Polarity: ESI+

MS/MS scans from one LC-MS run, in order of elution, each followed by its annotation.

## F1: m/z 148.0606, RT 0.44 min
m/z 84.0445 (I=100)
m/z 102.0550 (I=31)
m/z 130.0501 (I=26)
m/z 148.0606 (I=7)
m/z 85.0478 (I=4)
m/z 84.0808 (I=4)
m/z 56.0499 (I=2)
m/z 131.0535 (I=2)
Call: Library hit: glutamic acid; C5H9NO4; [M+H]+; C(=O)(O)C(N)CCC(=O)O.
Assigned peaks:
- 148.0606 C5H10NO4+ (precursor)
- 130.0501 C5H8NO3+ (H2O lost)
- 102.0550 C4H8NO2+ (CH2O2 lost)
- 84.0445 C4H6NO+ (CH2O2 + H2O lost)
- 56.0499 C3H6N+ (C2H4O4 lost)

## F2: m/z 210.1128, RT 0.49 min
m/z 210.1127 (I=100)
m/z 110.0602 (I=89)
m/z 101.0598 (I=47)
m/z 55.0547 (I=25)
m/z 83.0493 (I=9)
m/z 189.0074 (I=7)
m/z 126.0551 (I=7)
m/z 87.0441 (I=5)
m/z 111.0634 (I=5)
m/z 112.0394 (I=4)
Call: Ion formula C11H16NO3+; adduct and structure open. Confidence 0.99.
Assigned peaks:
- 210.1127 C11H16NO3+ (precursor)
- 126.0551 C6H8NO2+ (C5H8O lost)
- 112.0394 C5H6NO2+ (C6H10O lost)
- 110.0602 C6H8NO+ (C5H8O2 lost)
- 101.0598 C5H9O2+ (C6H7NO lost)
- 87.0441 C4H7O2+ (C7H9NO lost)
- 83.0493 C5H7O+ (C6H9NO2 lost)
- 55.0547 C4H7+ (C7H9NO3 lost)
Candidates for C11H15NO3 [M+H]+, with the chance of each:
- 5-(4-methyl-2-oxo-1-pyridinyl)pentanoic acid, Cc1ccn(CCCCC(=O)O)c(=O)c1 0.06
- 5-(3-methyl-2-oxo-1-pyridinyl)pentanoic acid, Cc1cccn(CCCCC(=O)O)c1=O 0.04
- none of these 0.90

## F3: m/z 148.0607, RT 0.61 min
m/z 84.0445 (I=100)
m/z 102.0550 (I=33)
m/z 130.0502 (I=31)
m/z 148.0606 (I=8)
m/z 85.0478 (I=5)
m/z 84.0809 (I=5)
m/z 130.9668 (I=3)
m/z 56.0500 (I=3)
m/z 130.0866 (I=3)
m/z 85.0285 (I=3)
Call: Putatively glutamic acid (C5H9NO4, [M+H]+): OC(=O)CCC(N)C(=O)O No standard was run, so an isomer is possible.
Assigned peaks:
- 148.0606 C5H10NO4+ (precursor)
- 130.0502 C5H8NO3+ (H2O lost)
- 102.0550 C4H8NO2+ (CH2O2 lost)
- 85.0285 C4H5O2+ (CH5NO2 lost)
- 84.0445 C4H6NO+ (CH2O2 + H2O lost)
- 56.0500 C3H6N+ (C2H4O4 lost)

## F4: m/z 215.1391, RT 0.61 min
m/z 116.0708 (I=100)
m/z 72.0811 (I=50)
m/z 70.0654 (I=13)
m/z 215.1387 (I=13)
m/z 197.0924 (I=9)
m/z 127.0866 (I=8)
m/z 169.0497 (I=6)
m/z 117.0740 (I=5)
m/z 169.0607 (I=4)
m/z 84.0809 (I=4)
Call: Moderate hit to Valylproline, CC(C)C(N)C(=O)N1CCCC1C(=O)O; C10H18N2O3 as [M+H]+. The formula is firmer than the structure.
Assigned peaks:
- 215.1387 C10H19N2O3+ (precursor)
- 127.0866 C6H11N2O+ (C4H8O2 lost)
- 116.0708 C5H10NO2+ (C5H9NO lost)
- 84.0809 C5H10N+ (C5H9NO3 lost)
- 72.0811 C4H10N+ (C6H9NO3 lost)
- 70.0654 C4H8N+ (C6H11NO3 lost)

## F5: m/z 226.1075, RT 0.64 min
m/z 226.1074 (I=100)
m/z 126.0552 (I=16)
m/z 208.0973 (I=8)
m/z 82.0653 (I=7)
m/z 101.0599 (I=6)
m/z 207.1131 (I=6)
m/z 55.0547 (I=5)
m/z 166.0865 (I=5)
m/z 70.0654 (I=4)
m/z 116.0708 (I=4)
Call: Likely formula C11H15NO4 ([M+H]+, ion C11H16NO4+). Confidence 0.74.
Assigned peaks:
- 226.1074 C11H16NO4+ (precursor)
- 208.0973 C11H14NO3+ (H2O lost)
- 166.0865 C9H12NO2+ (C2H4O2 lost)
- 126.0552 C6H8NO2+ (C5H8O2 lost)
- 116.0708 C5H10NO2+ (C6H6O2 lost)
- 101.0599 C5H9O2+ (C6H7NO2 lost)
- 82.0653 C5H8N+ (C6H8O4 lost)
- 70.0654 C4H8N+ (C7H8O4 lost)
- 55.0547 C4H7+ (C7H9NO4 lost)

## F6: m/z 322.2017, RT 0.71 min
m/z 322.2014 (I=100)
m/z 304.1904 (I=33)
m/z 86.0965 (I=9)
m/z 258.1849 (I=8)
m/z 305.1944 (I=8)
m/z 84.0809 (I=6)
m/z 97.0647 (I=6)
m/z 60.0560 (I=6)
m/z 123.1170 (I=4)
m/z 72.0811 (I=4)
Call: Ion formula C18H28NO4+; adduct and structure open. Confidence 0.94.
Assigned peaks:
- 322.2014 C18H28NO4+ (precursor)
- 304.1904 C18H26NO3+ (H2O lost)
- 258.1849 C17H24NO+ (CH2O2 + H2O lost)
- 123.1170 C9H15+ (C9H13NO4 lost)
- 97.0647 C6H9O+
- 86.0965 C5H12N+
- 84.0809 C5H10N+
- 72.0811 C4H10N+

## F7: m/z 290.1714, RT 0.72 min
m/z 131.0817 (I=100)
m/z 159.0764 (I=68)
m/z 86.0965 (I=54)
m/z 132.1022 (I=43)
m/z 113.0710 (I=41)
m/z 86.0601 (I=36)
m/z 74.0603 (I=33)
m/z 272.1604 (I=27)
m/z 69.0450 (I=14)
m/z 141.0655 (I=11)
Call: Likely formula C12H23N3O5 ([M+H]+, ion C12H24N3O5+). Confidence 0.97.
Assigned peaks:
- 272.1604 C12H22N3O4+ (H2O lost)
- 159.0764 C6H11N2O3+ (C6H13NO2 lost)
- 141.0655 C6H9N2O2+ (C6H15NO3 lost)
- 132.1022 C6H14NO2+ (C6H10N2O3 lost)
- 131.0817 C5H11N2O2+ (C7H13NO3 lost)
- 113.0710 C5H9N2O+ (C7H15NO4 lost)
- 86.0965 C5H12N+
- 86.0601 C4H8NO+
- 74.0603 C3H8NO+
- 69.0450 C3H5N2+
Candidates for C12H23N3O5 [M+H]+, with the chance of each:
- Gly-Thr-Leu, CC(C)CC(NC(=O)C(NC(=O)CN)C(C)O)C(=O)O 0.12
- Ser-Ala-Leu, CC(C)CC(NC(=O)C(C)NC(=O)C(N)CO)C(=O)O 0.03
- none of these 0.85

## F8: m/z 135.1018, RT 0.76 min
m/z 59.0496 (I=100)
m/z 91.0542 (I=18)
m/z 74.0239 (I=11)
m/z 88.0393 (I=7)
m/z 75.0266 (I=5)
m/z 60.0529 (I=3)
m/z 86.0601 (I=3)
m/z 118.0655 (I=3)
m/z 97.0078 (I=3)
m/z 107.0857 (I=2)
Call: Likely formula C6H14O3 ([M+H]+, ion C6H15O3+). Class: Organooxygen compounds. Confidence 0.95.
Assigned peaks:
- 59.0496 C3H7O+ (C3H8O2 lost)

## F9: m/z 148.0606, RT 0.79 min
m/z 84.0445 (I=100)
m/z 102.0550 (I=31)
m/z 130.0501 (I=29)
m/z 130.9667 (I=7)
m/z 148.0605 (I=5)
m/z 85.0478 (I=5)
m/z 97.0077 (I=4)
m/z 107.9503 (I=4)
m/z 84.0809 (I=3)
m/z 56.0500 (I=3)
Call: C5H9NO4, seen as [M+H]+. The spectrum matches glutamic acid, NC(CCC(=O)O)C(=O)O (MSI level 2).
Assigned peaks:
- 148.0605 C5H10NO4+ (precursor)
- 130.0501 C5H8NO3+ (H2O lost)
- 102.0550 C4H8NO2+ (CH2O2 lost)
- 84.0445 C4H6NO+ (CH2O2 + H2O lost)
- 56.0500 C3H6N+ (C2H4O4 lost)

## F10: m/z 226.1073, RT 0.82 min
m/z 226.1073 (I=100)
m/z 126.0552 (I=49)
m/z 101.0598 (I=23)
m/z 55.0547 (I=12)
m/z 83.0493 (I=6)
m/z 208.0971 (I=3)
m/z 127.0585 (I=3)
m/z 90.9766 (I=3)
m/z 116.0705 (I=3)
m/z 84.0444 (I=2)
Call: Ion formula probably C11H16NO4+. Confidence 0.63.
Assigned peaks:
- 226.1073 C11H16NO4+ (precursor)
- 208.0971 C11H14NO3+ (H2O lost)
- 126.0552 C6H8NO2+ (C5H8O2 lost)
- 116.0705 C5H10NO2+ (C6H6O2 lost)
- 101.0598 C5H9O2+ (C6H7NO2 lost)
- 83.0493 C5H7O+ (C6H9NO3 lost)
- 55.0547 C4H7+ (C7H9NO4 lost)
Candidates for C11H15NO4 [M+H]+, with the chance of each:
- 5-(3-hydroxy-2-methyl-4-oxo-1-pyridinyl)pentanoic acid, Cc1c(O)c(=O)ccn1CCCCC(=O)O 0.35
- none of these 0.65

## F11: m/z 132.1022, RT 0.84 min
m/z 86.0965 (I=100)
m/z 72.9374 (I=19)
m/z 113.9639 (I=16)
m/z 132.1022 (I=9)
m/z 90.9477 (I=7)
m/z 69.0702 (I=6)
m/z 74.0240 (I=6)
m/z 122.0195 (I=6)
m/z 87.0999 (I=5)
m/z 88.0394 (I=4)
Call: Likely formula C6H13NO2 ([M+H]+, ion C6H14NO2+). Confidence 0.99.
Assigned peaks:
- 132.1022 C6H14NO2+ (precursor)
- 88.0394 C3H6NO2+ (C3H8 lost)
- 86.0965 C5H12N+ (CH2O2 lost)
- 74.0240 C2H4NO2+ (C4H10 lost)
- 69.0702 C5H9+ (CH5NO2 lost)
Candidates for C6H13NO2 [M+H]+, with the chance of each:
- Leucine, CC(C)CC(N)C(=O)O 0.23
- Isoleucine, CCC(C)C(N)C(=O)O 0.12
- Norleucine, CCCCC(N)C(=O)O 0.05
- none of these 0.60

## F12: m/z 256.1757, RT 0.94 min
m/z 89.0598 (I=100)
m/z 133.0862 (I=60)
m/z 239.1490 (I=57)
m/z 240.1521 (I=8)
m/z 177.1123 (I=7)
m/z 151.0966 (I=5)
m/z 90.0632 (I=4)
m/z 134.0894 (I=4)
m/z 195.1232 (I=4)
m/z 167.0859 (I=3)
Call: pentaethylene glycol, OCCOCCOCCOCCOCCO; C10H22O6, [M+NH4]+. No standard was run. Confidence 0.91.
Assigned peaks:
- 239.1490 C10H23O6+ (NH3 lost)
- 177.1123 C8H17O4+ (C2H9NO2 lost)
- 151.0966 C6H15O4+ (C4H11NO2 lost)
- 133.0862 C6H13O3+ (C4H13NO3 lost)
- 89.0598 C4H9O2+ (C6H17NO4 lost)
Candidates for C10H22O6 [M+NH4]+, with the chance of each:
- pentaethylene glycol, OCCOCCOCCOCCOCCO 0.91
- none of these 0.09

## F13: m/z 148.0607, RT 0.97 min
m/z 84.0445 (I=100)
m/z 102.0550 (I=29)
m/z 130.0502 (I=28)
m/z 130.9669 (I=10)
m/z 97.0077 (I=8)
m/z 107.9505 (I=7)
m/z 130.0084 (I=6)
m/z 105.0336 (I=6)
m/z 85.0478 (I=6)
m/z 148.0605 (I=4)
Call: glutamic acid, NC(CCC(=O)O)C(=O)O; C5H9NO4, [M+H]+. No standard was run. Confidence 0.92.
Assigned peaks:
- 148.0605 C5H10NO4+ (precursor)
- 130.0502 C5H8NO3+ (H2O lost)
- 102.0550 C4H8NO2+ (CH2O2 lost)
- 84.0445 C4H6NO+ (CH2O2 + H2O lost)
Candidates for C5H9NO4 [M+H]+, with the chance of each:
- glutamic acid, NC(CCC(=O)O)C(=O)O 0.92
- none of these 0.08

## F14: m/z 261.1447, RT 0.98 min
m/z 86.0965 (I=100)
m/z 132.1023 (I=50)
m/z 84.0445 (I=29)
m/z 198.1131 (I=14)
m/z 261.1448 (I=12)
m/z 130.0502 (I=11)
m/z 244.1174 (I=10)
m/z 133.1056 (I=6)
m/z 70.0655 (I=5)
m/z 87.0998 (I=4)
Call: C11H20N2O5, seen as [M+H]+. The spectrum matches gamma-Glutamylleucine, CC(C)CC(NC(=O)CCC(N)C(=O)O)C(=O)O (MSI level 2). Regioisomers cannot be ruled out by MS2.
Assigned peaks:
- 261.1448 C11H21N2O5+ (precursor)
- 244.1174 C11H18NO5+ (NH3 lost)
- 198.1131 C10H16NO3+ (CH5NO2 lost)
- 132.1023 C6H14NO2+ (C5H7NO3 lost)
- 130.0502 C5H8NO3+ (C6H13NO2 lost)
- 86.0965 C5H12N+ (C6H9NO5 lost)
- 84.0445 C4H6NO+ (C7H15NO4 lost)

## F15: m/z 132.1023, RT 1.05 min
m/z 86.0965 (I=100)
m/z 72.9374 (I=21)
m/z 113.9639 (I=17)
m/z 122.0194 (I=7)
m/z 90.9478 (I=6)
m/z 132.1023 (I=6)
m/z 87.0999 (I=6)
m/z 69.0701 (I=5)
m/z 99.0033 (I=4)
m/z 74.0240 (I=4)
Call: Ion formula C6H14NO2+; adduct and structure open. Possibly formed in the source. Confidence 1.00.
Assigned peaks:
- 132.1023 C6H14NO2+ (precursor)
- 86.0965 C5H12N+ (CH2O2 lost)
- 69.0701 C5H9+ (CH5NO2 lost)

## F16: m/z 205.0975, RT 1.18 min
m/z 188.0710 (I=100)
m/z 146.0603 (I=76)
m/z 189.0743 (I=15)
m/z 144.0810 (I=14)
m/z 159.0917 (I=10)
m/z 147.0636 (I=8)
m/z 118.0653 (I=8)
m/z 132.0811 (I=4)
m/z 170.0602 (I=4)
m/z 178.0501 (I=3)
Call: Putatively Tryptophan (C11H12N2O2, [M+H]+): c1cccc2c(CC(N)C(=O)O)c[nH]c12 Could also be O=C(O)CNCc1c[nH]c2ccccc12.
Assigned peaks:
- 188.0710 C11H10NO2+ (NH3 lost)
- 170.0602 C11H8NO+ (H2O + NH3 lost)
- 159.0917 C10H11N2+ (CH2O2 lost)
- 146.0603 C9H8NO+ (C2H5NO lost)
- 144.0810 C10H10N+ (CH3NO2 lost)
- 132.0811 C9H10N+ (C2H3NO2 lost)
- 118.0653 C8H8N+ (C3H5NO2 lost)

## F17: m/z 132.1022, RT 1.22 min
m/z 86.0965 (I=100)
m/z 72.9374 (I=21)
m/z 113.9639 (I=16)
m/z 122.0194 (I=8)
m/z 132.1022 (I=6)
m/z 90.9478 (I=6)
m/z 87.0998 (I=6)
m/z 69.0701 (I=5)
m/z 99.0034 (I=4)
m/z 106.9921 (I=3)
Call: Likely formula C6H13NO2 ([M+H]+, ion C6H14NO2+). Confidence 0.99.
Assigned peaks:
- 132.1022 C6H14NO2+ (precursor)
- 86.0965 C5H12N+ (CH2O2 lost)
- 69.0701 C5H9+ (CH5NO2 lost)
Candidates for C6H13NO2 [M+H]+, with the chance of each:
- Leucine, CC(C)CC(N)C(=O)O 0.23
- Isoleucine, CCC(C)C(N)C(=O)O 0.12
- Norleucine, CCCCC(N)C(=O)O 0.05
- none of these 0.60

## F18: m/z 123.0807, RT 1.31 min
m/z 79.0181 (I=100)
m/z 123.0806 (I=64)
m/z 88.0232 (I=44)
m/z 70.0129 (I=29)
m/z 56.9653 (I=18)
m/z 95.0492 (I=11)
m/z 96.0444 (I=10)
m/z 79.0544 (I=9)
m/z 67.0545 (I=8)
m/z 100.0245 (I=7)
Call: Likely formula C8H10O ([M+H]+, ion C8H11O+). Confidence 0.97.
Assigned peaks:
- 123.0806 C8H11O+ (precursor)
- 95.0492 C6H7O+ (C2H4 lost)
- 79.0544 C6H7+ (C2H4O lost)
- 79.0181 C5H3O+ (C3H8 lost)
- 67.0545 C5H7+ (C3H4O lost)

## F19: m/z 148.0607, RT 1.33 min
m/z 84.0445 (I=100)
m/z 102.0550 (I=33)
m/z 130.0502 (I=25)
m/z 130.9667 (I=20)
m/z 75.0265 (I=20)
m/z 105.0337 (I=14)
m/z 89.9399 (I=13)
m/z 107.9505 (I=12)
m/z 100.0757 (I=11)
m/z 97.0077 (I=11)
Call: glutamic acid, NC(CCC(=O)O)C(=O)O; C5H9NO4, [M+H]+. No standard was run. Confidence 0.92.
Assigned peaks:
- 130.0502 C5H8NO3+ (H2O lost)
- 102.0550 C4H8NO2+ (CH2O2 lost)
- 84.0445 C4H6NO+ (CH2O2 + H2O lost)
Candidates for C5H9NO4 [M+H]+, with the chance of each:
- glutamic acid, NC(CCC(=O)O)C(=O)O 0.92
- none of these 0.08

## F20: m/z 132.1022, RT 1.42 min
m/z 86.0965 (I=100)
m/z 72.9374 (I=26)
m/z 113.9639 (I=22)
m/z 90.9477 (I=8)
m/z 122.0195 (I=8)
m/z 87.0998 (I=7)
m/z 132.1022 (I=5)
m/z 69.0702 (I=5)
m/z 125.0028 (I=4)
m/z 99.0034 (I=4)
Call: Likely formula C6H13NO2 ([M+H]+, ion C6H14NO2+). Class: Carboxylic acids and derivatives. Confidence 0.99.
Assigned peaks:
- 132.1022 C6H14NO2+ (precursor)
- 86.0965 C5H12N+ (CH2O2 lost)
- 69.0702 C5H9+ (CH5NO2 lost)
Candidates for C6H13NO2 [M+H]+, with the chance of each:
- Leucine, CC(C)CC(N)C(=O)O 0.23
- Isoleucine, CCC(C)C(N)C(=O)O 0.12
- Norleucine, CCCCC(N)C(=O)O 0.05
- none of these 0.60

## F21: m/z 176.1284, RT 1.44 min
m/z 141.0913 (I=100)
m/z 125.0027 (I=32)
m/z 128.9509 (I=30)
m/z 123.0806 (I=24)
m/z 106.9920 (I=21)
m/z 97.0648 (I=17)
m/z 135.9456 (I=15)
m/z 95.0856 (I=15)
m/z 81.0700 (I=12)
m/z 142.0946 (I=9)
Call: Likely formula C8H14O3 ([M+NH4]+, ion C8H18NO3+). Confidence 0.93.
Assigned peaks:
- 141.0913 C8H13O2+ (H2O + NH3 lost)
- 123.0806 C8H11O+ (2 H2O + NH3 lost)
- 97.0648 C6H9O+ (C2H9NO2 lost)
- 95.0856 C7H11+ (CH7NO3 lost)
- 81.0700 C6H9+ (C2H9NO3 lost)
Candidates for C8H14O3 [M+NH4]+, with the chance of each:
- 5-ethyl-5-[(1R)-1-hydroxyethyl]oxolan-2-one, CCC1(C(C)O)CCC(=O)O1 0.05
- 4-ethyl-5-oxohexanoic acid, CCC(CCC(=O)O)C(C)=O 0.05
- 6-(1-hydroxyethyl)-5-methyloxan-2-one, CC(O)C1OC(=O)CCC1C 0.04
- none of these 0.86

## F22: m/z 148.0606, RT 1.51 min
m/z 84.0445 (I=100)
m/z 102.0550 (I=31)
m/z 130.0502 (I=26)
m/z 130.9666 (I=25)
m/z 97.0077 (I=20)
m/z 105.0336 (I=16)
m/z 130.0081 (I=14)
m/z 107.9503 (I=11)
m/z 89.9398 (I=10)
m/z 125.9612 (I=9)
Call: glutamic acid, NC(CCC(=O)O)C(=O)O; C5H9NO4, [M+H]+. No standard was run. Confidence 0.92.
Assigned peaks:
- 130.0502 C5H8NO3+ (H2O lost)
- 102.0550 C4H8NO2+ (CH2O2 lost)
- 84.0445 C4H6NO+ (CH2O2 + H2O lost)
Candidates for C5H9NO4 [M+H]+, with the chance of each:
- glutamic acid, NC(CCC(=O)O)C(=O)O 0.92
- none of these 0.08

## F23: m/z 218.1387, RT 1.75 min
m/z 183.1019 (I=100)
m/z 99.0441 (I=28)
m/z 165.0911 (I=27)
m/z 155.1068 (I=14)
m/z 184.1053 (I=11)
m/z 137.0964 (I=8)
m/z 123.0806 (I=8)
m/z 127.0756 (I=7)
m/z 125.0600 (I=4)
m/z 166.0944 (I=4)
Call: Likely formula C10H16O4 ([M+NH4]+, ion C10H20NO4+). Confidence 0.99.
Assigned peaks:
- 183.1019 C10H15O3+ (H2O + NH3 lost)
- 165.0911 C10H13O2+ (2 H2O + NH3 lost)
- 155.1068 C9H15O2+ (CH5NO2 lost)
- 137.0964 C9H13O+ (CH7NO3 lost)
- 127.0756 C7H11O2+ (C3H9NO2 lost)
- 125.0600 C7H9O2+ (C3H11NO2 lost)
- 123.0806 C8H11O+ (C2H9NO3 lost)
- 99.0441 C5H7O2+ (C5H13NO2 lost)
Candidates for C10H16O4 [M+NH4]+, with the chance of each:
- 6,9-dioxo-decanoic acid, CC(=O)CCC(=O)CCCCC(=O)O 0.18
- none of these 0.82

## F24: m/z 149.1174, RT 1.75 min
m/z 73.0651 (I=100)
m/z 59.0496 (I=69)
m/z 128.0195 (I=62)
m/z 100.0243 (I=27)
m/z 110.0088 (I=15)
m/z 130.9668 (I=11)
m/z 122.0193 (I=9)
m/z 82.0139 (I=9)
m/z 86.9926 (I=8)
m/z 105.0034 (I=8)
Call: Likely formula C7H16O3 ([M+H]+, ion C7H17O3+). Confidence 0.98.
Assigned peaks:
- 73.0651 C4H9O+ (C3H8O2 lost)
- 59.0496 C3H7O+ (C4H10O2 lost)

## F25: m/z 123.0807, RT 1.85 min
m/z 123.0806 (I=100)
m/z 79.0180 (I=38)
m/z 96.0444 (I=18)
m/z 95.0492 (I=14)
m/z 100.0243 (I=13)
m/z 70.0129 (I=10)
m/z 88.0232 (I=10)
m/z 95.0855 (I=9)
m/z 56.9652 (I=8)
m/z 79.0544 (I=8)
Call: Ion formula C8H11O+; adduct and structure open. Possibly formed in the source. Confidence 0.99.
Assigned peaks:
- 123.0806 C8H11O+ (precursor)
- 95.0855 C7H11+ (CO lost)
- 95.0492 C6H7O+ (C2H4 lost)
- 79.0544 C6H7+ (C2H4O lost)
- 79.0180 C5H3O+ (C3H8 lost)

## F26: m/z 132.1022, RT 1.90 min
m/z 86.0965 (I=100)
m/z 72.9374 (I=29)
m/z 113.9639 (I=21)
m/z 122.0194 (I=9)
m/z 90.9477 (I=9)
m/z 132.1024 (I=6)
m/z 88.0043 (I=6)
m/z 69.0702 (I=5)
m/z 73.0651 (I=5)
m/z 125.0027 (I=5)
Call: Likely formula C6H13NO2 ([M+H]+, ion C6H14NO2+). Confidence 0.97.
Assigned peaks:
- 132.1024 C6H14NO2+ (precursor)
- 86.0965 C5H12N+ (CH2O2 lost)
- 73.0651 C4H9O+ (C2H5NO lost)
- 69.0702 C5H9+ (CH5NO2 lost)
Candidates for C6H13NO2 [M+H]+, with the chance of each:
- Leucine, CC(C)CC(N)C(=O)O 0.22
- Isoleucine, CCC(C)C(N)C(=O)O 0.12
- Norleucine, CCCCC(N)C(=O)O 0.05
- none of these 0.61

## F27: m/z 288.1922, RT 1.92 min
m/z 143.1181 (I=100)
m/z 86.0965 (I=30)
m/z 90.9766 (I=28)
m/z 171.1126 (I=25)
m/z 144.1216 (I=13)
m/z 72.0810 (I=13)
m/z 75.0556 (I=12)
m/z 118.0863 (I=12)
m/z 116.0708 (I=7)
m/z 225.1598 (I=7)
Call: Likely formula C13H25N3O4 ([M+H]+, ion C13H26N3O4+). Confidence 0.96.
Assigned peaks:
- 225.1598 C12H21N2O2+ (CH5NO2 lost)
- 171.1126 C8H15N2O2+ (C5H11NO2 lost)
- 143.1181 C7H15N2O+ (C6H11NO3 lost)
- 118.0863 C5H12NO2+ (C8H14N2O2 lost)
- 116.0708 C5H10NO2+ (C8H16N2O2 lost)
- 86.0965 C5H12N+
- 75.0556 C2H7N2O+
- 72.0810 C4H10N+
Candidates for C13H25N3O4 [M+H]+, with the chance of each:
- Gly-Ile-Val, CCC(C)C(NC(=O)CN)C(=O)NC(C(=O)O)C(C)C 0.23
- Gly-Leu-Val, CC(C)CC(NC(=O)CN)C(=O)NC(C(=O)O)C(C)C 0.07
- none of these 0.70

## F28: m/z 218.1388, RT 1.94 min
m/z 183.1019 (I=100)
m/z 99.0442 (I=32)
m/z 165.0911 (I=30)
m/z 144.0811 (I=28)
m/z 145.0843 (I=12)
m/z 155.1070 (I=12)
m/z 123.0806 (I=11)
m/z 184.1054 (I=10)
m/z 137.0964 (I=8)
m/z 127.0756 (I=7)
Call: Likely formula C10H16O4 ([M+NH4]+, ion C10H20NO4+). Confidence 0.96.
Assigned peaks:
- 183.1019 C10H15O3+ (H2O + NH3 lost)
- 165.0911 C10H13O2+ (2 H2O + NH3 lost)
- 155.1070 C9H15O2+ (CH5NO2 lost)
- 137.0964 C9H13O+ (CH7NO3 lost)
- 127.0756 C7H11O2+ (C3H9NO2 lost)
- 123.0806 C8H11O+ (C2H9NO3 lost)
- 99.0442 C5H7O2+ (C5H13NO2 lost)
Candidates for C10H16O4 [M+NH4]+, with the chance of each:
- 6,9-dioxo-decanoic acid, CC(=O)CCC(=O)CCCCC(=O)O 0.44
- none of these 0.56

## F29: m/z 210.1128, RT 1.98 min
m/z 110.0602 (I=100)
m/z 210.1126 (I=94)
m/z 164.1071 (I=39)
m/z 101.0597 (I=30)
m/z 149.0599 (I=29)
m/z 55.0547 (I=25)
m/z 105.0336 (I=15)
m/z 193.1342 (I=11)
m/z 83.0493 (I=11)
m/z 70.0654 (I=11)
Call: Likely formula C11H15NO3 ([M+H]+, ion C11H16NO3+). Confidence 0.78.
Assigned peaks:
- 210.1126 C11H16NO3+ (precursor)
- 164.1071 C10H14NO+ (CH2O2 lost)
- 149.0599 C9H9O2+ (C2H7NO lost)
- 110.0602 C6H8NO+ (C5H8O2 lost)
- 105.0336 C7H5O+ (C4H11NO2 lost)
- 101.0597 C5H9O2+ (C6H7NO lost)
- 83.0493 C5H7O+ (C6H9NO2 lost)
- 70.0654 C4H8N+ (C7H8O3 lost)
- 55.0547 C4H7+ (C7H9NO3 lost)

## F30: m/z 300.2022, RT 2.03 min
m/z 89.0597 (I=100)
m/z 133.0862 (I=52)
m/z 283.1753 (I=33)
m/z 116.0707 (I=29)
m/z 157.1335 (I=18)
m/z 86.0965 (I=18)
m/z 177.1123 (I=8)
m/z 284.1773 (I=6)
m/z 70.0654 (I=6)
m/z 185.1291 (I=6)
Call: Ion formula C12H30NO7+; adduct and structure open. Class: Organooxygen compounds. Confidence 1.00.
Assigned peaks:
- 283.1753 C12H27O7+ (NH3 lost)
- 133.0862 C6H13O3+ (C6H17NO4 lost)
- 89.0597 C4H9O2+

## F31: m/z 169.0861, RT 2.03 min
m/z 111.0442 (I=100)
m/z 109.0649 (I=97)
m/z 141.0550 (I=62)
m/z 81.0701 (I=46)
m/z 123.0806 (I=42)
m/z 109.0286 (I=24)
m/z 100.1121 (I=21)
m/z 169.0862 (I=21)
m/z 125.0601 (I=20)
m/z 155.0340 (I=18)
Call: Likely formula C9H12O3 ([M+H]+, ion C9H13O3+). Confidence 0.89.
Assigned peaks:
- 169.0862 C9H13O3+ (precursor)
- 141.0550 C7H9O3+ (C2H4 lost)
- 125.0601 C7H9O2+ (C2H4O lost)
- 123.0806 C8H11O+ (CH2O2 lost)
- 111.0442 C6H7O2+ (C3H6O lost)
- 109.0649 C7H9O+ (C2H4O2 lost)
- 109.0286 C6H5O2+ (C3H8O lost)
- 81.0701 C6H9+ (C3H4O3 lost)

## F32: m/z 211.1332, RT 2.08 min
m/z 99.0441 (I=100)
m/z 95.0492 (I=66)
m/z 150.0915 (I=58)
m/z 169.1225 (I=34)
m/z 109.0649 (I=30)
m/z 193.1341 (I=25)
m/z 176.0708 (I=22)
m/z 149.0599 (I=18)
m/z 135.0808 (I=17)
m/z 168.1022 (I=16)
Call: Likely formula C12H18O3 ([M+H]+, ion C12H19O3+). Confidence 0.91.
Assigned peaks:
- 169.1225 C10H17O2+ (C2H2O lost)
- 149.0599 C9H9O2+ (C3H10O lost)
- 135.0808 C9H11O+ (C3H8O2 lost)
- 109.0649 C7H9O+ (C5H10O2 lost)
- 99.0441 C5H7O2+ (C7H12O lost)
- 95.0492 C6H7O+ (C6H12O2 lost)

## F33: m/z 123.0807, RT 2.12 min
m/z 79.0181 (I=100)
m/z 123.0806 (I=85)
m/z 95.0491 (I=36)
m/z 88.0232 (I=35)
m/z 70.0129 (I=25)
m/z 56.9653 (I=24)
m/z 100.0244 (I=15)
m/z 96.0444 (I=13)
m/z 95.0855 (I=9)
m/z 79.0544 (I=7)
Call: Likely formula C8H10O ([M+H]+, ion C8H11O+). Confidence 0.97.
Assigned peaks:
- 123.0806 C8H11O+ (precursor)
- 95.0855 C7H11+ (CO lost)
- 95.0491 C6H7O+ (C2H4 lost)
- 79.0544 C6H7+ (C2H4O lost)
- 79.0181 C5H3O+ (C3H8 lost)

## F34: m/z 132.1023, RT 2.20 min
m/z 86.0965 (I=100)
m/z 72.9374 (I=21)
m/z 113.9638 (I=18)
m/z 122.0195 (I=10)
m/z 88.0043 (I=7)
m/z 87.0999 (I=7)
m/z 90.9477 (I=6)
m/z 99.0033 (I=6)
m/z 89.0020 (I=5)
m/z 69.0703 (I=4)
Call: Likely formula C6H13NO2 ([M+H]+, ion C6H14NO2+). Confidence 0.98.
Assigned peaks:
- 86.0965 C5H12N+ (CH2O2 lost)
- 69.0703 C5H9+ (CH5NO2 lost)
Candidates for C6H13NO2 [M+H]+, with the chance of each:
- Leucine, CC(C)CC(N)C(=O)O 0.11
- Isoleucine, CCC(C)C(N)C(=O)O 0.11
- Norleucine, CCCCC(N)C(=O)O 0.05
- none of these 0.73

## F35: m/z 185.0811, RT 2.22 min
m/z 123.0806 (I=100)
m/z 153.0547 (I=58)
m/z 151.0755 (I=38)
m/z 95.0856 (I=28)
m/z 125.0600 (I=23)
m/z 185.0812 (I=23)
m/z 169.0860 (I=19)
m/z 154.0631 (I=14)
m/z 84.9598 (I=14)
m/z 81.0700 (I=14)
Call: Ion formula C9H13O4+; adduct and structure open. Confidence 1.00.
Assigned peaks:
- 185.0812 C9H13O4+ (precursor)
- 154.0631 C8H10O3+•
- 153.0547 C8H9O3+ (CH4O lost)
- 125.0600 C7H9O2+ (C2H4O2 lost)
- 123.0806 C8H11O+ (CH2O3 lost)
- 95.0856 C7H11+ (C2H2O4 lost)
- 81.0700 C6H9+ (C3H4O4 lost)

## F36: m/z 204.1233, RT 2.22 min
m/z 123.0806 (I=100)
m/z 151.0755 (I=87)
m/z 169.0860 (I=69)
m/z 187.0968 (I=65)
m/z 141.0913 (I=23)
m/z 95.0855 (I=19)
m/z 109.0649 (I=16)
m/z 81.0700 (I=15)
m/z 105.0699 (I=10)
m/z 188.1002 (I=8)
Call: Ion formula C9H18NO4+; adduct and structure open. Confidence 1.00.
Assigned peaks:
- 187.0968 C9H15O4+ (NH3 lost)
- 169.0860 C9H13O3+ (H2O + NH3 lost)
- 151.0755 C9H11O2+ (2 H2O + NH3 lost)
- 141.0913 C8H13O2+ (CH5NO2 lost)
- 123.0806 C8H11O+ (CH7NO3 lost)
- 109.0649 C7H9O+ (C2H9NO3 lost)
- 105.0699 C8H9+ (CH9NO4 lost)
- 95.0855 C7H11+ (C2H7NO4 lost)
- 81.0700 C6H9+ (C3H9NO4 lost)

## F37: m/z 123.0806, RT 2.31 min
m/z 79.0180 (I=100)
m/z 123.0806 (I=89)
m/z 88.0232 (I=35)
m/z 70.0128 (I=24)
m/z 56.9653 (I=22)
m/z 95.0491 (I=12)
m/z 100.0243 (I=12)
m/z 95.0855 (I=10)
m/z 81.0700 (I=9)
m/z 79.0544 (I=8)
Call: Likely formula C8H10O ([M+H]+, ion C8H11O+). Confidence 0.98.
Assigned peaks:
- 123.0806 C8H11O+ (precursor)
- 95.0855 C7H11+ (CO lost)
- 95.0491 C6H7O+ (C2H4 lost)
- 81.0700 C6H9+ (C2H2O lost)
- 79.0544 C6H7+ (C2H4O lost)
- 79.0180 C5H3O+ (C3H8 lost)

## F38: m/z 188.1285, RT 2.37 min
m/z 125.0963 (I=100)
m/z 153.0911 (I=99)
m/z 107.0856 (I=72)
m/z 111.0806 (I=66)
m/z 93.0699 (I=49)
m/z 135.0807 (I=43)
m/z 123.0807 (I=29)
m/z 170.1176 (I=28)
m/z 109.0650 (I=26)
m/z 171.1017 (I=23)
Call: Ion formula C9H18NO3+; adduct and structure open. Confidence 1.00.
Assigned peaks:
- 171.1017 C9H15O3+ (NH3 lost)
- 170.1176 C9H16NO2+ (H2O lost)
- 153.0911 C9H13O2+ (H2O + NH3 lost)
- 135.0807 C9H11O+ (2 H2O + NH3 lost)
- 125.0963 C8H13O+ (CH5NO2 lost)
- 123.0807 C8H11O+ (CH7NO2 lost)
- 111.0806 C7H11O+ (C2H7NO2 lost)
- 109.0650 C7H9O+ (C2H9NO2 lost)
- 107.0856 C8H11+ (CH7NO3 lost)
- 93.0699 C7H9+ (C2H9NO3 lost)
